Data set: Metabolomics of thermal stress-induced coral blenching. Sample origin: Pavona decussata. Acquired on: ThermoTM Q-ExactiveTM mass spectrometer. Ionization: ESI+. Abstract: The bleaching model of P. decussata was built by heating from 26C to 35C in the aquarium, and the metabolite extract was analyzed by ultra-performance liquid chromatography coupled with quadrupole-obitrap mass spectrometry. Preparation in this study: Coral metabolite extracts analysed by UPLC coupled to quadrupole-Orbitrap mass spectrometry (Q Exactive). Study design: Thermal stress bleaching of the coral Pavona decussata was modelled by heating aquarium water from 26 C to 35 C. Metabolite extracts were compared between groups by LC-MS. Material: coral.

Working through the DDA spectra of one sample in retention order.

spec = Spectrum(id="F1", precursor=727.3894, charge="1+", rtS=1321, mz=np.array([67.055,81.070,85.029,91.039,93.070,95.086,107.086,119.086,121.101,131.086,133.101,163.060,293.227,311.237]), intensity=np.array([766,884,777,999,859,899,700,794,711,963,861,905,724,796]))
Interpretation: Composition C37H59O14+; not identified further. Another ion of the same compound would help confirm this.
Peaks:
67.055: C5H7+
81.070: C6H9+
85.029: C4H5O2+
91.039: C3H7O3+
93.070: C7H9+
95.086: C7H11+
107.086: C8H11+
119.086: C9H11+
121.101: C9H13+
131.086: C10H11+
133.101: C10H13+
163.060: C6H11O5+
293.227: C22H29+
311.237: C22H31O+

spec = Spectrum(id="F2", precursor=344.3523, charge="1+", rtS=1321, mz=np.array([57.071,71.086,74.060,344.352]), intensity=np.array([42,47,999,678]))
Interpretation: Likely formula C21H45NO2 ([M+H]+, ion C21H46NO2+).
Structure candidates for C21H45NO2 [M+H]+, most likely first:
1-amino-3-octadecoxypropan-2-ol, CCCCCCCCCCCCCCCCCCOCC(O)CN: 0.11
2-amino-3-octadecoxypropan-1-ol, CCCCCCCCCCCCCCCCCCOCC(N)CO: 0.04
something else: 0.85
Peaks:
57.071: C4H9+
71.086: C5H11+
74.060: C3H8NO+
344.352: C21H46NO2+ precursor

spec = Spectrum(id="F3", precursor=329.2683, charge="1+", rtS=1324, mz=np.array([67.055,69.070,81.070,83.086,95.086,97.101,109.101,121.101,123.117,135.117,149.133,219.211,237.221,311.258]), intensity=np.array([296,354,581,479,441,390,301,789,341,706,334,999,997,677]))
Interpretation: Composition C19H37O4+; not identified further.
Peaks:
67.055: C5H7+
69.070: C5H9+
81.070: C6H9+
83.086: C6H11+
95.086: C7H11+
97.101: C7H13+
109.101: C8H13+
121.101: C9H13+
123.117: C9H15+
135.117: C10H15+
149.133: C11H17+
219.211: C16H27+
237.221: C16H29O+ loss of C3H8O3
311.258: C19H35O3+ loss of H2O

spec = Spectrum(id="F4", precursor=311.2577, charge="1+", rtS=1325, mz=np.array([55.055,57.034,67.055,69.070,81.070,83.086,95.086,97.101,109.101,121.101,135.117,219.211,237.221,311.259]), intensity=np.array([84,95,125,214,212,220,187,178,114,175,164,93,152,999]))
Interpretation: Composition C19H35O3+; not identified further.
Peaks:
55.055: C4H7+
57.034: C3H5O+
67.055: C5H7+
69.070: C5H9+
81.070: C6H9+
83.086: C6H11+
95.086: C7H11+
97.101: C7H13+
109.101: C8H13+
121.101: C9H13+
135.117: C10H15+
219.211: C16H27+ loss of C3H8O3
237.221: C16H29O+ loss of C3H6O2
311.259: C19H35O3+ precursor

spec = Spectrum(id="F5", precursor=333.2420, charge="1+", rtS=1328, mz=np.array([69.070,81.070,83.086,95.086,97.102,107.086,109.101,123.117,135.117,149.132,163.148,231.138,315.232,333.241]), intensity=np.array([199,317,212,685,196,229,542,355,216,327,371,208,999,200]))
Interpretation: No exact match. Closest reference: FA 20:3 ([M+H-H2O]+ 289.2526), shifted by +43.9898 (+CO2). That gives C21H33O3+. Likely change: a carboxyl group added. The link is tentative.
Peaks:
69.070: C5H9+
81.070: C6H9+
83.086: C6H11+
95.086: C7H11+
97.102: C7H13+
107.086: C8H11+
109.101: C8H13+
123.117: C9H15+
135.117: C10H15+
149.132: C11H17+
163.148: C12H19+
231.138: C15H19O2+
315.232: C21H31O2+ loss of H2O
333.241: C21H33O3+ precursor

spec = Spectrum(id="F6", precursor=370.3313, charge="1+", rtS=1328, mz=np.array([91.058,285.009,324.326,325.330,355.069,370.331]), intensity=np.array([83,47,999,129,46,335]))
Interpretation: Composition C22H44NO3+; not identified further.
Peaks:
324.326: C21H42NO+ loss of CH2O2
370.331: C22H44NO3+ precursor

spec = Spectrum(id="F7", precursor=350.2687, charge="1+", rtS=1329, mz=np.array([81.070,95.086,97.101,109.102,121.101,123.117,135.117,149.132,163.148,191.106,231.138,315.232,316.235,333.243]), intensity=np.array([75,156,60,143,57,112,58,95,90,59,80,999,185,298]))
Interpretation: Likely formula C21H32O3 ([M+NH4]+, ion C21H36NO3+).
Structure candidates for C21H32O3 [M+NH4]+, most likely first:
Demethylincisterol A3, CC(C)C(C)C=CC(C)C1CCC2C3=CC(=O)OC3(O)CCC21C: 0.19
Camphosterol A, CC(C=CC(C)C1CCC2C3=CC(=O)OC3CCC21C)C(C)CO: 0.15
Fusariumin C, CCC(C)C(C)C=CC(C)C1CCC2=C(C(=O)O)C(=O)CCC21C: 0.07
something else: 0.59
Peaks:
81.070: C6H9+
95.086: C7H11+
97.101: C7H13+
109.102: C8H13+
121.101: C9H13+
123.117: C9H15+
135.117: C10H15+
149.132: C11H17+
163.148: C12H19+
191.106: C12H15O2+
315.232: C21H31O2+ loss of H2O + NH3
333.243: C21H33O3+ loss of NH3

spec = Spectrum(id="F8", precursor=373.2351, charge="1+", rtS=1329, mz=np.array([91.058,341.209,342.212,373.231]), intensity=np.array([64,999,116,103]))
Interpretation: Likely formula C21H34O4 ([M+Na]+, ion C21H34NaO4+).
Peaks:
341.209: C20H30NaO3+ loss of CH4O
